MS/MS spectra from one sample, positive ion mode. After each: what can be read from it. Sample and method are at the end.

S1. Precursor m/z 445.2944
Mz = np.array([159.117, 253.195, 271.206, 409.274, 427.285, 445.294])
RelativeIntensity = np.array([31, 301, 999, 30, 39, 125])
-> Likely formula C27H40O5 ([M+H]+, ion C27H41O5+). Likely class: Steroids and steroid derivatives. Estimated probability 0.98. Retention time: 3.6 min.
Peak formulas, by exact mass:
  253.195 = C19H25+ loss of C8H16O5
  271.206 = C19H27O+ loss of C8H14O4
  445.294 = C27H41O5+ (precursor)

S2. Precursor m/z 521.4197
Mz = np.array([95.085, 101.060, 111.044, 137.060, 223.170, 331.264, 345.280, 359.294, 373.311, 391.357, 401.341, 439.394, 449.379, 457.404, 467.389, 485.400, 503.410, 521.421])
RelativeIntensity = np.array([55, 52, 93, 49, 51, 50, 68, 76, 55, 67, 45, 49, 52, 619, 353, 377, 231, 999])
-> Best ion formula, uncertain: C32H57O5+. Estimated probability 0.89. Retention time: 6.5 min.
Peak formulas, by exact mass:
  95.085 = C7H11+
  101.060 = C5H9O2+
  111.044 = C6H7O2+
  137.060 = C8H9O2+
  223.170 = C14H23O2+
  331.264 = C22H35O2+ loss of C10H22O3
  345.280 = C23H37O2+ loss of C9H20O3
  359.294 = C24H39O2+ loss of C8H18O3
  373.311 = C25H41O2+ loss of C7H16O3
  391.357 = C26H47O2+ loss of C6H10O3
  401.341 = C27H45O2+ loss of C5H12O3
  439.394 = C31H51O+ loss of CH6O4
  449.379 = C32H49O+ loss of H8O4
  457.404 = C31H53O2+ loss of CH2O2 + H2O
  467.389 = C32H51O2+ loss of 3 H2O
  485.400 = C32H53O3+ loss of 2 H2O
  503.410 = C32H55O4+ loss of H2O
  521.421 = C32H57O5+ (precursor)

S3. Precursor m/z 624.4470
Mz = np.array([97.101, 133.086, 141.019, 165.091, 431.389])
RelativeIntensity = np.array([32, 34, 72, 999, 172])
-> Likely formula C35H58O8 ([M+NH4]+, ion C35H62NO8+). Likely class: Prenol lipids. Estimated probability 0.98. Retention time: 9.6 min.
Peak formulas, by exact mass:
  141.019 = C6H5O4+
  165.091 = C10H13O2+
  431.389 = C29H51O2+ loss of C6H11NO6
Structure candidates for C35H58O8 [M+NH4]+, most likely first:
  Cc1c(C)c2c(c(C)c1OC1OC(C(=O)O)C(O)C(O)C1O)CCC(C)(CCCC(C)CCCC(C)CCCC(C)C)O2 (in silico) (0.21)
  other (0.79)

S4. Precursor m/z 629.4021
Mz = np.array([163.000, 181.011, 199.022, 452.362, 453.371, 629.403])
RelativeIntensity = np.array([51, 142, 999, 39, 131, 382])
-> Likely formula C35H58O8 ([M+Na]+, ion C35H58NaO8+). Estimated probability 0.95. Retention time: 9.7 min.
Peak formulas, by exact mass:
  163.000 = C6H4NaO4+
  181.011 = C6H6NaO5+
  199.022 = C6H8NaO6+
  453.371 = C29H50NaO2+ loss of C6H8O6
  629.403 = C35H58NaO8+ (precursor)
Structure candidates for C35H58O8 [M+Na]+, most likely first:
  Cc1c(C)c2c(c(C)c1OC1OC(C(=O)O)C(O)C(O)C1O)CCC(C)(CCCC(C)CCCC(C)CCCC(C)C)O2 (in silico) (0.14)
  other (0.86)

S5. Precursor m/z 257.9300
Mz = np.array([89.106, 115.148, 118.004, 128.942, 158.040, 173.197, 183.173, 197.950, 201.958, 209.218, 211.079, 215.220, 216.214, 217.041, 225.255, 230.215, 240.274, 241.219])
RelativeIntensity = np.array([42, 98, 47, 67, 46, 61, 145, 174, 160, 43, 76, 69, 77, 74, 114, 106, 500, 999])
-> No annotation. Retention time: 10.4 min.

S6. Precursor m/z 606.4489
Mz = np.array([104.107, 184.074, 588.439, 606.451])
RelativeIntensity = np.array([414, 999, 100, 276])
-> Level 3: LPC 24:1 | C32H64NO7P | [M+H]+. The chain is known only by its carbons and double bonds. Retention time: 13.4 min.
Peak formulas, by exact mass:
  104.107 = C5H14NO+
  184.074 = C5H15NO4P+
  588.439 = C32H63NO6P+ loss of H2O
  606.451 = C32H65NO7P+ (precursor)

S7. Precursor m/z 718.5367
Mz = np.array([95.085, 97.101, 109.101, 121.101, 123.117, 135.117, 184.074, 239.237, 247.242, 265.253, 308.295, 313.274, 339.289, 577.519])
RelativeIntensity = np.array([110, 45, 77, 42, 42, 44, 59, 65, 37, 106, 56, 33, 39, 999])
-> The ion is C39H77NO8P+. Likely class: Glycerophospholipids. Estimated probability 1.00. Retention time: 20.9 min.
Peak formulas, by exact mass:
  95.085 = C7H11+
  97.101 = C7H13+
  109.101 = C8H13+
  121.101 = C9H13+
  123.117 = C9H15+
  135.117 = C10H15+
  184.074 = C5H15NO4P+
  239.237 = C16H31O+
  265.253 = C18H33O+
  308.295 = C20H38NO+
  577.519 = C37H69O4+ loss of C2H8NO4P

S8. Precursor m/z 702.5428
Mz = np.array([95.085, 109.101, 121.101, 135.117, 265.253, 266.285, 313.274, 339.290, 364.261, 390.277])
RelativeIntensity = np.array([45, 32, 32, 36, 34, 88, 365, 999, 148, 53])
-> The ion is C39H77NO7P+. Likely class: Glycerophospholipids. Estimated probability 0.99. Retention time: 21.7 min.
Peak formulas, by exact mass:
  95.085 = C7H11+
  266.285 = C18H36N+
  313.274 = C19H37O3+
  339.290 = C21H39O3+
  364.261 = C18H39NO4P+
  390.277 = C20H41NO4P+

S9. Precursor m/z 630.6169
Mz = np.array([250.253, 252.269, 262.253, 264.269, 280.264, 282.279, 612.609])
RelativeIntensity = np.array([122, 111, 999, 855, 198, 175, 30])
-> Fragments are those of a ceramide. Mass fits Cer 42:2;O2, C42H81NO3, as [M+H-H2O]+. Retention time: 24.5 min.
Peak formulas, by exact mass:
  250.253 = C17H32N+
  252.269 = C17H34N+
  262.253 = C18H32N+
  264.269 = C18H34N+
  280.264 = C18H34NO+
  282.279 = C18H36NO+

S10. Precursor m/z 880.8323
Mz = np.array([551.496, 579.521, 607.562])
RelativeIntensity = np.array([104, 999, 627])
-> The ion is C55H110NO6+. Likely class: Glycerolipids. Estimated probability 1.00. Retention time: 29.3 min.

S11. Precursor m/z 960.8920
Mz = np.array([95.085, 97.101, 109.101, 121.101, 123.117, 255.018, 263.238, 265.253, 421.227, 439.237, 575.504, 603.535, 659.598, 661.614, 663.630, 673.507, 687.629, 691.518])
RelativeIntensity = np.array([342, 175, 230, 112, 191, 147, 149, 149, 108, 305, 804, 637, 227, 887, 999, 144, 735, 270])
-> The ion is C61H118NO6+. Likely class: Glycerolipids. Estimated probability 1.00. Retention time: 30.1 min.
Peak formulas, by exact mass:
  95.085 = C7H11+
  97.101 = C7H13+
  109.101 = C8H13+
  121.101 = C9H13+
  123.117 = C9H15+
  263.238 = C18H31O+
  265.253 = C18H33O+
  575.504 = C37H67O4+
  603.535 = C39H71O4+
  659.598 = C43H79O4+
  661.614 = C43H81O4+
  663.630 = C43H83O4+
  687.629 = C45H83O4+

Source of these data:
Sample origin: Homo sapiens
MS platform: LTQ Velos ETD
Study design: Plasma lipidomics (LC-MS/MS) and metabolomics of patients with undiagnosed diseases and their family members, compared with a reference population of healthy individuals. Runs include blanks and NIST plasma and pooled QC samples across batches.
Method: LC-MS/MS lipidomics, positive mode
Material: blood plasma
Clinical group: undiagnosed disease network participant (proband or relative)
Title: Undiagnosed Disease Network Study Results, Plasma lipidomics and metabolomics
